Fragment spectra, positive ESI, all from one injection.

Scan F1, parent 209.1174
- 209.1175  100 C12H17O3+ (precursor)
- 149.0963  45 C10H13O+ (loss of C2H4O2)
- 111.0442  30 C6H7O2+ (loss of C6H10O)
- 191.1069  27 C12H15O2+ (loss of H2O)
- 153.0549  27 C8H9O3+ (loss of C4H8)
- 181.1225  26 C11H17O2+ (loss of CO)
- 125.0599  20 C7H9O2+ (loss of C5H8O)
- 83.0494  18 C5H7O+ (loss of C7H10O2)
- 163.1120  17 C11H15O+ (loss of CH2O2)
- 107.0857  14 C8H11+ (loss of C4H6O3)
- 135.1169  13 C10H15+ (loss of C2H2O3)
- 95.0856  13 C7H11+ (loss of C5H6O3)
- 121.1014  12 C9H13+ (loss of C3H4O3)
- 149.1326  11
- 109.0286  11 C6H5O2+ (loss of C6H12O)
- 93.0700  10 C7H9+ (loss of C5H8O3)
- 131.0493  10 C9H7O+ (loss of C3H10O2)
- 81.0701  9 C6H9+ (loss of C6H8O3)
- 97.0649  9 C6H9O+ (loss of C6H8O2)
- 109.1013  8 C8H13+ (loss of C4H4O3)
- 107.0492  8 C7H7O+ (loss of C5H10O2)
- 191.1433  7
- 135.0441  7 C8H7O2+ (loss of C4H10O)
- 163.1482  7
- 153.1275  6 C10H17O+ (loss of C2O2)
- 145.1015  5 C11H13+ (loss of CH2O2 + H2O)
- 125.0964  5 C8H13O+ (loss of C4H4O2)
- 173.1329  5
- 111.0806  5 C7H11O+ (loss of C5H6O2)
- 79.0545  4 C6H7+ (loss of C6H10O3)
- 83.0857  4 C6H11+ (loss of C6H6O3)
- 191.1799  4
- 193.0861  4 C11H13O3+ (loss of CH4)
- 103.0542  4 C8H7+ (loss of C4H10O3)
- 135.0803  4 C9H11O+ (loss of C3H6O2)
- 105.0701  3 C8H9+ (loss of C4H8O3)
Composition C12H17O3+; not identified further. Confidence 1.00. Eluted at 607 s.

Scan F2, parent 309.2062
- 115.0390  100 C5H7O3+ (loss of C13H22O)
- 221.1174  96 C13H17O3+ (loss of C5H12O)
- 85.0285  85 C4H5O2+
- 175.1118  35 C12H15O+ (loss of C6H14O3)
- 253.1435  21 C14H21O4+ (loss of C4H8)
- 193.1223  18 C12H17O2+ (loss of C6H12O2)
- 87.0441  14 C4H7O2+
- 203.1067  13
- 165.0547  12 C9H9O3+ (loss of C9H20O)
- 161.0961  11 C11H13O+ (loss of C7H16O3)
- 309.2072  9 C18H29O4+ (precursor)
- 133.1012  9 C10H13+ (loss of C8H16O4)
- 179.1067  5 C11H15O2+ (loss of C7H14O2)
- 137.0598  5 C8H9O2+ (loss of C10H20O2)
- 83.0856  4
- 147.1168  3
- 277.1800  3
- 119.0855  3
Ion C18H29O4+, likely [M+H]+ of C18H28O4; structure open. Confidence 0.84. Eluted at 617 s.

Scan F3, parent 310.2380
- 211.1331  100 C12H19O3+ (loss of C6H13N)
- 226.1805  75 C13H24NO2+ (loss of C5H8O)
- 126.0915  40 C7H12NO+ (loss of C11H20O2)
- 310.2386  39 C18H32NO3+ (precursor)
- 208.1699  35 C13H22NO+ (loss of C5H10O2)
- 127.0755  25 C7H11O2+ (loss of C11H21NO)
- 144.1021  10 C7H14NO2+ (loss of C11H18O)
- 98.9843  8
- 115.0391  6 C5H7O3+ (loss of C13H25N)
- 184.1698  5 C11H22NO+ (loss of C7H10O2)
- 100.1123  5 C6H14N+
- 222.1211  5
- 154.0864  4
- 236.1648  4
Ion C18H32NO3+, likely [M+H]+ of C18H31NO3; structure open. Confidence 0.94. Eluted at 615 s.

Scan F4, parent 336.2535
- 280.1904  100 C16H26NO3+ (loss of C4H8)
- 336.2530  43 C20H34NO3+ (precursor)
- 181.0856  33 C10H13O3+ (loss of C10H21N)
- 100.1119  22 C6H14N+
- 180.1017  18 C10H14NO2+ (loss of C10H20O)
- 198.1122  12 C10H16NO3+ (loss of C10H18)
- 125.0231  8 C6H5O3+
- 224.1279  7 C12H18NO3+ (loss of C8H16)
- 167.1429  5 C11H19O+ (loss of C9H15NO2)
- 153.0908  5 C9H13O2+ (loss of C11H21NO)
- 237.1483  4
- 83.0855  4
Ion C20H34NO3+, likely [M+H]+ of C20H33NO3; structure open. Confidence 0.97. Eluted at 610 s.

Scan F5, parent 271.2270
- 271.2275  100 C16H31O3+ (precursor)
- 95.0857  99 C7H11+ (loss of C9H20O3)
- 81.0702  88 C6H9+ (loss of C10H22O3)
- 97.1013  77 C7H13+ (loss of C9H18O3)
- 83.0858  75 C6H11+ (loss of C10H20O3)
- 109.1013  70 C8H13+ (loss of C8H18O3)
- 85.0650  63 C5H9O+ (loss of C11H22O2)
- 217.1955  53 C16H25+ (loss of 3 H2O)
- 99.0806  49 C6H11O+ (loss of C10H20O2)
- 123.1169  46 C9H15+ (loss of C7H16O3)
- 135.1169  43 C10H15+ (loss of C6H16O3)
- 121.1013  41 C9H13+ (loss of C7H18O3)
- 111.1169  38 C8H15+ (loss of C8H16O3)
- 133.1014  31 C10H13+ (loss of C6H18O3)
- 137.1326  31 C10H17+ (loss of C6H14O3)
- 147.1170  30 C11H15+ (loss of C5H16O3)
- 161.1328  29
- 235.2061  28 C16H27O+ (loss of 2 H2O)
- 207.2110  24
- 225.2216  24
- 93.0700  24 C7H9+ (loss of C9H22O3)
- 151.1483  20 C11H19+ (loss of C5H12O3)
- 107.0857  20 C8H11+ (loss of C8H20O3)
- 119.0857  16
- 149.1327  15 C11H17+ (loss of C5H14O3)
- 79.0546  15 C6H7+ (loss of C10H24O3)
- 153.1277  14 C10H17O+ (loss of C6H14O2)
- 111.0805  14 C7H11O+ (loss of C9H20O2)
- 105.0700  14
- 151.1120  13
- 175.1484  13 C13H19+ (loss of C3H12O3)
- 97.0650  13 C6H9O+ (loss of C10H22O2)
- 139.1119  13 C9H15O+ (loss of C7H16O2)
- 253.2168  13 C16H29O2+ (loss of H2O)
- 113.0962  12 C7H13O+ (loss of C9H18O2)
- 179.1433  12
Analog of 12-Hydroxy lauric acid (O=C(O)CCCCCCCCCCCO); mass difference +54.0470, +C4H6. So [M+H]+ of C16H30O3. The formula is firmer than the structure. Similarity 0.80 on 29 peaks. Eluted at 620 s.

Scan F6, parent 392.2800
- 237.1123  100 C13H17O4+ (loss of C10H21N)
- 392.2798  37 C23H38NO4+ (precursor)
- 336.2171  37 C19H30NO4+ (loss of C4H8)
- 209.1173  35 C12H17O3+ (loss of C11H21NO)
- 100.1121  23 C6H14N+
- 318.2065  20 C19H28NO3+ (loss of C4H10O)
- 182.1176  18 C10H16NO2+
- 181.0496  17 C9H9O4+
- 293.1747  14 C17H25O4+ (loss of C6H13N)
- 193.1223  11 C12H17O2+ (loss of C11H21NO2)
- 191.1067  10 C12H15O2+
- 153.0547  7 C8H9O3+
- 219.1018  6 C13H15O3+ (loss of C10H23NO)
- 100.0393  6 C4H6NO2+
- 292.1910  4 C17H26NO3+ (loss of C6H12O)
- 265.1801  4 C16H25O3+ (loss of C7H13NO)
- 83.0856  4
- 290.2116  4
- 177.0910  4
Ion C23H38NO4+, likely [M+H]+ of C23H37NO4; structure open. Confidence 0.87. Eluted at 615 s.

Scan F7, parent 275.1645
- 219.1019  100 C13H15O3+ (loss of C4H8)
- 233.1540  73 C15H21O2+ (loss of C2H2O)
- 275.1645  72 C17H23O3+ (precursor)
- 177.0912  52 C11H13O2+ (loss of C6H10O)
- 175.0757  36 C11H11O2+ (loss of C6H12O)
- 205.1589  32 C14H21O+ (loss of C3H2O2)
- 257.1903  29
- 247.1696  25 C16H23O2+ (loss of CO)
- 175.1119  23 C12H15O+ (loss of C5H8O2)
- 187.1483  22 C14H19+ (loss of C3H4O3)
- 229.1953  22
- 133.1012  19 C10H13+ (loss of C7H10O3)
- 95.0856  17 C7H11+ (loss of C10H12O3)
- 145.1013  17 C11H13+ (loss of C6H10O3)
- 173.1328  15 C13H17+ (loss of C4H6O3)
- 121.1013  15 C9H13+ (loss of C8H10O3)
- 147.1171  14 C11H15+ (loss of C6H8O3)
- 119.0857  14 C9H11+ (loss of C8H12O3)
- 191.1069  13 C12H15O2+ (loss of C5H8O)
- 81.0701  13 C6H9+ (loss of C11H14O3)
- 149.0962  13 C10H13O+ (loss of C7H10O2)
- 135.1169  13 C10H15+ (loss of C7H8O3)
- 107.0857  12 C8H11+ (loss of C9H12O3)
- 215.1435  12 C15H19O+ (loss of C2H4O2)
- 159.1171  12 C12H15+ (loss of C5H8O3)
- 109.1013  12 C8H13+ (loss of C9H10O3)
- 105.0700  11 C8H9+ (loss of C9H14O3)
- 239.1794  10
- 229.1599  10 C16H21O+ (loss of CH2O2)
- 257.1542  10 C17H21O2+ (loss of H2O)
- 131.0858  10 C10H11+ (loss of C7H12O3)
- 215.1794  9
- 93.0700  9 C7H9+ (loss of C10H14O3)
- 161.1328  9 C12H17+ (loss of C5H6O3)
- 147.0804  9 C10H11O+ (loss of C7H12O2)
- 111.0806  9 C7H11O+ (loss of C10H12O2)
Composition C17H23O3+; not identified further. Confidence 0.99. Eluted at 609 s.

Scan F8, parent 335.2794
- 89.0599  100
- 85.1014  50 C6H13+
- 133.0861  43
- 195.1230  34 C8H19O5+ (loss of C10H20)
- 95.0857  11 C7H11+
- 317.2494  10
- 81.0701  9 C6H9+
- 83.0858  9 C6H11+
- 109.1013  9 C8H13+
- 317.2126  8
- 299.2386  8
- 107.0704  8 C4H11O3+
- 177.1128  8
- 121.1013  7 C9H13+
- 151.0971  7 C6H15O4+ (loss of C12H24O)
- 135.1170  6 C10H15+
- 147.1172  6 C11H15+ (loss of C7H24O5)
- 233.1540  6
- 107.0857  6 C8H11+
- 335.2842  5
- 123.1171  5 C9H15+
- 149.1328  5 C11H17+ (loss of C7H22O5)
- 119.0859  5 C9H11+
- 161.1328  5 C12H17+ (loss of C6H22O5)
- 93.0700  4 C7H9+
- 105.0700  4 C8H9+
- 163.1486  4 C12H19+ (loss of C6H20O5)
- 271.2431  4
- 97.1015  4 C7H13+
- 299.2020  4
- 175.1487  4
- 281.2277  4
- 99.1169  4
- 159.1171  3
- 289.2178  3
- 85.0651  3
Ion C18H39O5+, likely [M+H]+ of C18H38O5; structure open. Class: Organooxygen compounds. Confidence 0.95. Eluted at 610 s.
Chance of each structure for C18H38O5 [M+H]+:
  2-[2-[2-(2-decoxyethoxy)ethoxy]ethoxy]ethanol, CCCCCCCCCCOCCOCCOCCOCCO: 0.30
  2-[2-[2-[2-(3-methylnonoxy)ethoxy]ethoxy]ethoxy]ethanol, CCCCCCC(C)CCOCCOCCOCCOCCO: 0.07
  2-[2-[2-[2-(8-methylnonoxy)ethoxy]ethoxy]ethoxy]ethanol, CC(C)CCCCCCCOCCOCCOCCOCCO: 0.06
  2-[2-[2-[2-(7-methylnonoxy)ethoxy]ethoxy]ethoxy]ethanol, CCC(C)CCCCCCOCCOCCOCCOCCO: 0.03
  other: 0.54

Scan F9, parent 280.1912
- 280.1917  100 C16H26NO3+ (precursor)
- 95.0856  59 C7H11+ (loss of C9H15NO3)
- 81.0701  53 C6H9+ (loss of C10H17NO3)
- 181.0861  50 C10H13O3+ (loss of C6H13N)
- 83.0857  40 C6H11+ (loss of C10H15NO3)
- 109.1013  39 C8H13+ (loss of C8H13NO3)
- 245.2267  33
- 263.2373  32
- 100.1122  29 C6H14N+ (loss of C10H12O3)
- 180.1021  28 C10H14NO2+ (loss of C6H12O)
- 97.1013  22 C7H13+ (loss of C9H13NO3)
- 133.1013  21 C10H13+ (loss of C6H13NO3)
- 123.1169  20 C9H15+ (loss of C7H11NO3)
- 125.0234  19 C6H5O3+ (loss of C10H21N)
- 147.1170  16 C11H15+ (loss of C5H11NO3)
- 121.1013  16 C9H13+ (loss of C7H13NO3)
- 119.0857  15 C9H11+ (loss of C7H15NO3)
- 161.1327  14 C12H17+ (loss of C4H9NO3)
- 107.0856  14 C8H11+ (loss of C8H15NO3)
- 198.1127  14 C10H16NO3+ (loss of C6H10)
- 93.0700  13 C7H9+ (loss of C9H17NO3)
- 135.1169  12 C10H15+ (loss of C6H11NO3)
- 149.1326  11 C11H17+ (loss of C5H9NO3)
- 100.0758  10 C5H10NO+ (loss of C11H16O2)
- 114.0914  10 C6H12NO+ (loss of C10H14O2)
- 175.1484  9 C13H19+ (loss of C3H7NO3)
- 105.0700  9 C8H9+ (loss of C8H17NO3)
- 163.1483  9 C12H19+ (loss of C4H7NO3)
- 137.1325  9 C10H17+ (loss of C6H9NO3)
- 137.0962  9 C9H13O+ (loss of C7H13NO2)
- 153.0911  9 C9H13O2+ (loss of C7H13NO)
- 97.0649  8 C6H9O+ (loss of C10H17NO2)
- 91.0543  8 C7H7+ (loss of C9H19NO3)
- 125.0962  7 C8H13O+ (loss of C8H13NO2)
- 224.1283  7 C12H18NO3+ (loss of C4H8)
- 165.1639  7 C12H21+ (loss of C4H5NO3)
Composition C16H26NO3+; not identified further. Confidence 0.99. Eluted at 611 s.

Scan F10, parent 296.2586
- 279.2322  100 C18H31O2+ (loss of NH3)
- 127.1119  98 C8H15O+ (loss of C10H19NO)
- 95.0856  63 C7H11+
- 81.0701  61 C6H9+
- 109.1013  55 C8H13+ (loss of C10H21NO2)
- 169.1225  47 C10H17O2+ (loss of C8H17N)
- 135.1169  44 C10H15+ (loss of C8H19NO2)
- 296.2593  27 C18H34NO2+ (precursor)
- 261.2216  24 C18H29O+ (loss of H2O + NH3)
- 123.1169  23 C9H15+ (loss of C9H19NO2)
- 121.1013  21 C9H13+ (loss of C9H21NO2)
- 93.0700  20 C7H9+
- 107.0857  20 C8H11+ (loss of C10H23NO2)
- 153.1276  18 C10H17O+ (loss of C8H17NO)
- 119.0857  18 C9H11+ (loss of C9H23NO2)
- 83.0857  17 C6H11+
- 243.2112  12 C18H27+ (loss of 2 H2O + NH3)
- 149.1327  12 C11H17+ (loss of C7H17NO2)
- 97.1013  12 C7H13+ (loss of C11H21NO2)
- 79.0545  12 C6H7+
- 137.0962  11 C9H13O+ (loss of C9H21NO)
- 125.0963  10 C8H13O+ (loss of C10H21NO)
- 137.1326  10 C10H17+ (loss of C8H17NO2)
- 133.1013  9 C10H13+ (loss of C8H21NO2)
- 278.2193  8
- 147.1170  8 C11H15+ (loss of C7H19NO2)
- 97.0649  8 C6H9O+ (loss of C12H25NO)
- 85.1013  8 C6H13+
- 161.1327  7 C12H17+ (loss of C6H17NO2)
- 173.1325  7
- 233.2269  7 C17H29+ (loss of CH5NO2)
- 91.0543  7 C7H7+
- 170.1541  7 C10H20NO+ (loss of C8H14O)
- 163.1482  7 C12H19+ (loss of C6H15NO2)
- 131.0857  7 C10H11+ (loss of C8H23NO2)
- 159.1171  6 C12H15+ (loss of C6H19NO2)
Composition C18H34NO2+; not identified further. Class: Fatty Acyls. Confidence 1.00. Eluted at 614 s.

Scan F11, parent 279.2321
- 81.0701  100 C6H9+ (loss of C12H22O2)
- 95.0856  78 C7H11+ (loss of C11H20O2)
- 279.2322  78 C18H31O2+ (precursor)
- 121.1013  57 C9H13+ (loss of C9H18O2)
- 109.1013  54 C8H13+ (loss of C10H18O2)
- 93.0700  53 C7H9+ (loss of C11H22O2)
- 107.0856  49 C8H11+ (loss of C10H20O2)
- 135.1169  47 C10H15+ (loss of C8H16O2)
- 153.1275  45 C10H17O+ (loss of C8H14O)
- 261.2216  43 C18H29O+ (loss of H2O)
- 141.1274  42 C9H17O+ (loss of C9H14O)
- 219.0573  40
- 123.1169  35 C9H15+ (loss of C9H16O2)
- 83.0857  33 C6H11+ (loss of C12H20O2)
- 79.0545  27 C6H7+
- 243.2111  22 C18H27+ (loss of 2 H2O)
- 149.1326  20 C11H17+ (loss of C7H14O2)
- 133.1013  19 C10H13+ (loss of C8H18O2)
- 97.0649  15 C6H9O+ (loss of C12H22O)
- 119.0857  15 C9H11+ (loss of C9H20O2)
- 151.1119  15 C10H15O+ (loss of C8H16O)
- 111.0805  14 C7H11O+ (loss of C11H20O)
- 97.1013  14 C7H13+ (loss of C11H18O2)
- 149.0963  13 C10H13O+ (loss of C8H18O)
- 123.0805  13 C8H11O+ (loss of C10H20O)
- 91.0543  13 C7H7+ (loss of C11H24O2)
- 105.0700  13 C8H9+ (loss of C10H22O2)
- 233.2268  13 C17H29+ (loss of CH2O2)
- 147.1170  12 C11H15+ (loss of C7H16O2)
- 161.1327  12 C12H17+ (loss of C6H14O2)
- 159.1169  12
- 145.1015  12 C11H13+ (loss of C7H18O2)
- 131.0858  12 C10H11+ (loss of C8H20O2)
- 137.1327  12 C10H17+ (loss of C8H14O2)
- 137.0963  12 C9H13O+ (loss of C9H18O)
- 163.1483  12 C12H19+ (loss of C6H12O2)
Composition C18H31O2+; not identified further. Class: Fatty Acyls. Confidence 1.00. Eluted at 618 s.

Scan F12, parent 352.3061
- 89.0599  100
- 195.1230  66 C8H19O5+ (loss of C10H23N)
- 335.2797  56 C18H39O5+ (loss of NH3)
- 133.0861  50
- 85.1014  40 C6H13+
- 226.1806  31
- 177.1125  14
- 83.0858  10 C6H11+
- 107.0704  10 C4H11O3+
- 151.0968  8 C6H15O4+
- 100.1122  6
- 334.2748  5
- 154.0866  5
- 236.1650  4
- 99.1168  4
- 229.2162  3
- 141.1639  3
Ion C18H42NO5+, likely [M+NH4]+ of C18H38O5; structure open. Class: Organooxygen compounds. Confidence 0.96. Eluted at 613 s.
Chance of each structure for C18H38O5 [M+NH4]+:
  2-[2-[2-(2-decoxyethoxy)ethoxy]ethoxy]ethanol, CCCCCCCCCCOCCOCCOCCOCCO: 0.37
  2-[2-[2-[2-(8-methylnonoxy)ethoxy]ethoxy]ethoxy]ethanol, CC(C)CCCCCCCOCCOCCOCCOCCO: 0.05
  other: 0.58

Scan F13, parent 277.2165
- 277.2154  100 C18H29O2+ (precursor)
- 259.2050  75 C18H27O+ (loss of H2O)
- 165.0549  73
- 221.1169  67
- 235.1698  67 C15H23O2+ (loss of C3H6)
- 147.0443  46
- 95.0856  45 C7H11+ (loss of C11H18O2)
- 241.1953  41 C18H25+ (loss of 2 H2O)
- 81.0702  40 C6H9+ (loss of C12H20O2)
- 121.1014  38 C9H13+ (loss of C9H16O2)
- 107.0856  37 C8H11+ (loss of C10H18O2)
- 135.1169  34 C10H15+ (loss of C8H14O2)
- 109.1013  34 C8H13+ (loss of C10H16O2)
- 231.2110  32 C17H27+ (loss of CH2O2)
- 149.1327  30 C11H17+ (loss of C7H12O2)
- 203.1256  30
- 147.1171  29 C11H15+ (loss of C7H14O2)
- 133.1013  29 C10H13+ (loss of C8H16O2)
- 93.0699  26 C7H9+ (loss of C11H20O2)
- 119.0857  25 C9H11+ (loss of C9H18O2)
- 161.1325  23 C12H17+ (loss of C6H12O2)
- 105.0700  22 C8H9+ (loss of C10H20O2)
- 203.1062  21
- 259.1692  20
- 262.1396  20
- 159.1172  19 C12H15+ (loss of C6H14O2)
- 175.1482  18 C13H19+ (loss of C5H10O2)
- 175.1125  17 C12H15O+ (loss of C6H14O)
- 221.0995  16
- 145.1014  16 C11H13+ (loss of C7H16O2)
- 161.0963  16 C11H13O+ (loss of C7H16O)
- 123.1169  15 C9H15+ (loss of C9H14O2)
- 79.0545  15 C6H7+ (loss of C12H22O2)
- 171.1169  15
- 249.2215  14 C17H29O+ (loss of CO)
- 91.0543  14 C7H7+ (loss of C11H22O2)
Composition C18H29O2+; not identified further. Confidence 1.00. Eluted at 610 s.

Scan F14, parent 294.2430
- 170.1177  100 C9H16NO2+ (loss of C9H16)
- 277.2165  96 C18H29O2+ (loss of NH3)
- 107.0856  49 C8H11+ (loss of C10H21NO2)
- 151.1119  45 C10H15O+ (loss of C8H17NO)
- 93.0700  35 C7H9+
- 95.0492  30 C6H7O+ (loss of C12H25NO)
- 81.0701  29 C6H9+
- 125.0962  29 C8H13O+ (loss of C10H19NO)
- 79.0545  26 C6H7+
- 220.1052  25
- 135.0805  22 C9H11O+ (loss of C9H21NO)
- 133.1013  21 C10H13+ (loss of C8H19NO2)
- 161.1326  21 C12H17+ (loss of C6H15NO2)
- 81.0337  20 C5H5O+
- 95.0856  20 C7H11+ (loss of C11H21NO2)
- 153.0911  19 C9H13O2+ (loss of C9H19N)
- 105.0700  18 C8H9+ (loss of C10H23NO2)
- 97.1012  17 C7H13+ (loss of C11H19NO2)
- 147.1170  17 C11H15+ (loss of C7H17NO2)
- 135.1169  17 C10H15+ (loss of C8H17NO2)
- 109.1013  16 C8H13+ (loss of C10H19NO2)
- 83.0857  16 C6H11+
- 149.1326  15 C11H17+ (loss of C7H15NO2)
- 121.1012  15 C9H13+ (loss of C9H19NO2)
- 259.2060  14 C18H27O+ (loss of H2O + NH3)
- 294.2430  13 C18H32NO2+ (precursor)
- 276.1685  13
- 91.0543  12 C7H7+
- 142.1228  12 C8H16NO+ (loss of C10H16O)
- 241.1951  11 C18H25+ (loss of 2 H2O + NH3)
- 119.0856  11 C9H11+ (loss of C9H21NO2)
- 124.1122  11 C8H14N+ (loss of C10H18O2)
- 83.0493  9 C5H7O+
- 219.1018  9
- 231.2110  9 C17H27+ (loss of CH5NO2)
- 175.1481  9 C13H19+ (loss of C5H13NO2)
Composition C18H32NO2+; not identified further. Confidence 0.98. Eluted at 608 s.

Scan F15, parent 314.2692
- 297.2429  100 C18H33O3+ (loss of NH3)
- 95.0856  76 C7H11+
- 85.0650  64 C5H9O+
- 175.1484  60
- 212.2012  56 C13H26NO+ (loss of C5H10O2)
- 228.1963  52 C13H26NO2+ (loss of C5H10O)
- 177.1640  49
- 109.1013  48 C8H13+
- 195.1746  40 C13H23O+ (loss of C5H13NO2)
- 314.2697  38 C18H36NO3+ (precursor)
- 193.1589  38
- 83.0857  37 C6H11+
- 97.1013  37 C7H13+
- 81.0701  35 C6H9+
- 210.1855  30 C13H24NO+ (loss of C5H12O2)
- 121.1013  26 C9H13+ (loss of C9H23NO3)
- 296.2951  21
- 135.1170  21 C10H15+ (loss of C8H21NO3)
- 133.1014  17 C10H13+ (loss of C8H23NO3)
- 296.2587  16 C18H34NO2+ (loss of H2O)
- 111.0806  16 C7H11O+
- 107.0856  16 C8H11+
- 211.1696  16 C13H23O2+ (loss of C5H13NO)
- 93.0700  15 C7H9+
- 242.2120  15 C14H28NO2+ (loss of C4H8O)
- 213.1852  14 C13H25O2+ (loss of C5H11NO)
- 119.0857  12 C9H11+ (loss of C9H25NO3)
- 97.0649  12 C6H9O+
- 111.1170  11 C8H15+
- 123.1169  11 C9H15+ (loss of C9H21NO3)
- 147.1171  10 C11H15+ (loss of C7H21NO3)
- 151.1483  10 C11H19+ (loss of C7H17NO3)
- 125.0963  9 C8H13O+ (loss of C10H23NO2)
- 149.1326  8 C11H17+ (loss of C7H19NO3)
- 230.2119  8 C13H28NO2+ (loss of C5H8O)
- 229.1801  7 C13H25O3+ (loss of C5H11N)
Composition C18H36NO3+; not identified further. Confidence 0.97. Eluted at 611 s.

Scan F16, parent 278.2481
- 81.0701  100 C6H9+ (loss of C12H23NO)
- 95.0856  98 C7H11+ (loss of C11H21NO)
- 261.2216  78 C18H29O+ (loss of NH3)
- 243.2111  54 C18H27+ (loss of H2O + NH3)
- 109.1013  49 C8H13+ (loss of C10H19NO)
- 121.1013  41 C9H13+ (loss of C9H19NO)
- 93.0700  37 C7H9+ (loss of C11H23NO)
- 107.0856  37 C8H11+ (loss of C10H21NO)
- 278.2479  33 C18H32NO+ (precursor)
- 135.1169  33 C10H15+ (loss of C8H17NO)
- 163.1483  32 C12H19+ (loss of C6H13NO)
- 149.1327  28 C11H17+ (loss of C7H15NO)
- 123.1169  28 C9H15+ (loss of C9H17NO)
- 173.1327  23
- 177.1640  22 C13H21+ (loss of C5H11NO)
- 145.1013  21 C11H13+ (loss of C7H19NO)
- 79.0545  21 C6H7+ (loss of C12H25NO)
- 137.1326  21 C10H17+ (loss of C8H15NO)
- 131.0857  20 C10H11+ (loss of C8H21NO)
- 159.1170  17
- 161.1326  17 C12H17+ (loss of C6H15NO)
- 222.1210  17
- 187.1484  16
- 147.1170  16 C11H15+ (loss of C7H17NO)
- 119.0857  14 C9H11+ (loss of C9H21NO)
- 133.1013  14 C10H13+ (loss of C8H19NO)
- 83.0857  14 C6H11+ (loss of C12H21NO)
- 237.1755  13
- 105.0700  13 C8H9+ (loss of C10H23NO)
- 151.1483  12 C11H19+ (loss of C7H13NO)
- 91.0543  11 C7H7+ (loss of C11H25NO)
- 233.2266  10 C17H29+ (loss of CH3NO)
- 97.1013  9 C7H13+ (loss of C11H19NO)
- 100.0758  8 C5H10NO+ (loss of C13H22)
- 114.0916  8 C6H12NO+ (loss of C12H20)
- 177.1278  7 C12H17O+ (loss of C6H15N)
Composition C18H32NO+; not identified further. Confidence 0.96. Eluted at 620 s.

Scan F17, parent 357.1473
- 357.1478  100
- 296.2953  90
Not annotated. Eluted at 619 s.

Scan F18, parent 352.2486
- 183.1382  100 C11H19O2+ (loss of C9H15NO2)
- 97.0649  19 C6H9O+
- 125.0963  16 C8H13O+
- 83.0857  15 C6H11+
- 352.2489  14 C20H34NO4+ (precursor)
- 89.0598  10
- 334.2386  9 C20H32NO3+ (loss of H2O)
- 181.1589  9 C12H21O+ (loss of C8H13NO3)
- 100.1122  9 C6H14N+
- 195.1229  8
- 238.1805  8 C14H24NO2+ (loss of C6H10O2)
- 153.0912  7 C9H13O2+ (loss of C11H21NO2)
- 95.0856  7 C7H11+
- 250.1806  7 C15H24NO2+ (loss of C5H10O2)
- 103.0755  7 C5H11O2+
- 278.1753  6 C16H24NO3+ (loss of C4H10O)
- 236.1649  5 C14H22NO2+ (loss of C6H12O2)
- 133.0861  5
- 127.0755  5 C7H11O2+
- 168.1021  4 C9H14NO2+ (loss of C11H20O2)
- 151.1119  4 C10H15O+
- 112.1122  4
- 156.1022  3
- 137.1326  3
- 85.0650  3
Composition C20H34NO4+; not identified further. Confidence 1.00. Eluted at 619 s.

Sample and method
Source given for the study: environmental samples
Acquired on: Q Exactive
Preparation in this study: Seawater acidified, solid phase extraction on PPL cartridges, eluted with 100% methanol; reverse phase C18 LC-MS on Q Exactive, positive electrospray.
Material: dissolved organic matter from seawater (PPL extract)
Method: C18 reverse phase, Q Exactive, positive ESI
Extract: solid phase extraction (PPL), methanol
Study: Lab ETNP 2017 and 2018
